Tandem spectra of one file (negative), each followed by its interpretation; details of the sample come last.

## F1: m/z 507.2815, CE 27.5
major, >33%:
507.2806 [C24H43O11- (precursor)]
moderate, 8-33%:
59.0139 [C2H3O2-], 71.0139 [C3H3O2-], 345.2285 [C18H33O6-]
minor, <8%:
57.0345 [C3H5O-], 73.0296 [C3H5O2-], 85.0297 [C4H5O2-], 87.0087 [C3H3O3-], 89.0247 [C3H5O3-], 101.0246 [C4H5O3-], 113.0249 [C5H5O3-], 125.0974 [C8H13O-], 165.0922 [C10H13O2-], 171.1028 [C9H15O3-], 179.0348 [C9H7O4-], 183.1387 [C11H19O2-], 207.1029 [C12H15O3-], 227.1290 [C12H19O4-], 327.2179 [C18H31O5-], 343.2117, 346.2305, 347.2432
ID: Ion formula probably C24H43O11-. Estimated probability 0.88.

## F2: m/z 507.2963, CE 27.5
major, >33%:
119.0504 [C8H7O-], 145.0297 [C9H5O2-], 507.2967 [C28H43O8- (precursor)]
moderate, 8-33%:
117.0348 [C8H5O-], 163.0403 [C9H7O3-], 287.2231 [C16H31O4-], 415.2491 [C25H35O5- loss of C3H8O3], 433.2597 [C25H37O6- loss of C3H6O2]
minor, <8%:
59.0137, 82.9543, 91.0402, 121.0297 [C7H5O2-], 123.0453, 133.0295, 146.0333, 162.0320, 164.0441, 269.2119, 416.2509, 434.2626, 447.1340
ID: The ion is C28H43O8-. Estimated probability 1.00.

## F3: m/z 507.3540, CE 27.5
major, >33%:
71.0139 [C3H3O2-], 507.3551 [C26H51O9- (precursor)]
moderate, 8-33%:
59.0139 [C2H3O2-], 73.0295 [C3H5O2-], 85.0296 [C4H5O2-], 101.0246 [C4H5O3-], 113.0246 [C5H5O3-], 161.0457 [C6H9O5-], 345.3018 [C20H41O4-]
minor, <8%:
55.0188 [C3H3O-], 57.0346 [C3H5O-], 72.9932 [C2HO3-], 83.0139 [C4H3O2-], 87.0089 [C3H3O3-], 89.0246 [C3H5O3-], 95.0140 [C5H3O2-], 99.0089 [C4H3O3-], 111.0089 [C5H3O3-], 159.0301 [C6H7O5-], 297.0409, 299.2592 [C18H35O3-], 489.1197
ID: The ion is C26H51O9-. Estimated probability 0.99.

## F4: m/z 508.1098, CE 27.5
major, >33%:
85.0296 [C4H5O2-], 209.0304 [C6H9O8-]
moderate, 8-33%:
191.0199 [C6H7O7-]
minor, <8%:
55.0189, 57.0345 [C3H5O-], 59.0139 [C2H3O2-], 71.0138 [C3H3O2-], 72.9930, 75.0086, 84.0218, 87.0088, 89.0246, 129.0194, 133.0145 [C4H5O5-], 135.0454, 147.0297, 210.0333, 371.0630 [C15H15O11-]
ID: Ion C22H22NO13-; neutral C22H23NO13, RDBE 12; structure open.

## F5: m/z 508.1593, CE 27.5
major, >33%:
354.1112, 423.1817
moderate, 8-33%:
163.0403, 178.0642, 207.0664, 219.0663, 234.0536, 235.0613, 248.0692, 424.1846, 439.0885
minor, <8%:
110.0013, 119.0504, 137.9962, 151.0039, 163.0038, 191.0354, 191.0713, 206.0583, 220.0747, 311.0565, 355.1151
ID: No annotation.

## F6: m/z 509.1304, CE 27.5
major, >33%:
166.0273 [C8H6O4-•], 167.0351 [C8H7O4-], 389.0882 [C19H17O9-], 419.0985 [C20H19O10- loss of C3H6O3]
moderate, 8-33%:
125.0247 [C6H5O3-], 137.0246 [C7H5O3-], 153.0199 [C7H5O4-], 165.0194 [C8H5O4-], 194.0221, 319.0820, 361.0932 [C18H17O8-], 390.0916, 391.1037 [C19H19O9-], 509.1284 [C23H25O13- (precursor)]
minor, <8%:
81.0348 [C5H5O-], 95.0507 [C6H7O-], 97.0296 [C5H5O2-], 123.0454 [C7H7O2-], 151.0039, 152.0117, 177.0200 [C9H5O4-], 193.0144 [C9H5O5-]
ID: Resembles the [M-H]- spectrum of a known compound (O=C1C(O)c2c(cc(O)c(C3OC(CO)C(O)C(O)C3O)c2O)OC1c1ccc(O)c(O)c1, m/z 465.1038); the precursor differs by +C2H4O. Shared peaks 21, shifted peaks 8. Ion C23H25O13-, neutral C23H26O13. The link is tentative.

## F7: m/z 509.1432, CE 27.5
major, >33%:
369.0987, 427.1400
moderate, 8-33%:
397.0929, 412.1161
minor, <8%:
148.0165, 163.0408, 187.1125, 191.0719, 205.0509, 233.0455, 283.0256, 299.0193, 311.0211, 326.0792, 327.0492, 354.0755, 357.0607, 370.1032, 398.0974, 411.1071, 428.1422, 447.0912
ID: No annotation.

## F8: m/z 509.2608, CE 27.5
major, >33%:
59.0139 [C2H3O2-], 71.0139 [C3H3O2-], 89.0245 [C3H5O3-], 101.0246 [C4H5O3-], 163.0615 [C6H11O5-]
moderate, 8-33%:
72.9932 [C2HO3-], 73.0296 [C3H5O2-], 85.0296 [C4H5O2-], 87.0088 [C3H3O3-], 103.0402 [C4H7O3-], 119.0353 [C4H7O4-], 131.0351 [C5H7O4-], 143.0350 [C6H7O4-], 205.0718 [C8H13O6-], 449.2399 [C21H37O10- loss of C2H4O2]
minor, <8%:
61.9883, 87.0451, 113.0247 [C5H5O3-], 115.0406 [C5H7O3-], 125.0246, 145.0506 [C6H9O4-], 265.0936 [C10H17O8-]
ID: The ion is C23H41O12-. Class: Fatty Acyls. Estimated probability 1.00.

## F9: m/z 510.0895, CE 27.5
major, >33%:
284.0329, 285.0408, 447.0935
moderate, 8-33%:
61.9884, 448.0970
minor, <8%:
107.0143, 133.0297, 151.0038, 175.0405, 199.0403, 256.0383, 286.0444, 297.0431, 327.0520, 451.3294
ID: Not annotated.

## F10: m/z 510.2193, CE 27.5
major, >33%:
61.9884
minor, <8%:
59.0140, 71.0138, 87.0090, 88.0042, 88.9881 [C2HO4-], 89.0246, 327.0534, 447.0954
ID: The ion is best explained as C21H36NO13-.

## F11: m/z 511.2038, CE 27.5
major, >33%:
88.9882 [C2HO4-]
moderate, 8-33%:
59.0139 [C2H3O2-], 60.9931 [CHO3-], 89.0246 [C3H5O3-], 143.1078 [C8H15O2-]
minor, <8%:
61.9883, 71.0139 [C3H3O2-], 73.0294, 85.0294 [C4H5O2-], 87.0089, 88.0041, 96.9604, 101.0245 [C4H5O3-], 113.0249, 119.0351, 125.0249, 131.0336, 229.2471, 277.7730, 307.1013, 394.4025, 396.1928
ID: Ion C23H32FN4O6S-; neutral C23H33FN4O6S, RDBE 9; structure open.

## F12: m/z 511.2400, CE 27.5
major, >33%:
59.0139 [C2H3O2-], 71.0139 [C3H3O2-], 85.0296 [C4H5O2-], 101.0245 [C4H5O3-], 313.0358, 451.2190 [C20H35O11- loss of C2H4O2]
moderate, 8-33%:
61.9883, 73.0296 [C3H5O2-], 83.0139 [C4H3O2-], 89.0245 [C3H5O3-], 99.0091 [C4H3O3-], 113.0244 [C5H5O3-], 161.0457 [C6H9O5-], 289.1658 [C14H25O6-], 297.0055, 452.2209
minor, <8%:
55.0187 [C3H3O-], 87.0089 [C3H3O3-], 95.0142 [C5H3O2-], 119.0348 [C4H7O4-], 448.0966, 475.0872
ID: The ion is C22H39O13-. Estimated probability 1.00.

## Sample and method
Source given for the study: Rhynchosia volubilis
Acquired on: Q Exactive
Data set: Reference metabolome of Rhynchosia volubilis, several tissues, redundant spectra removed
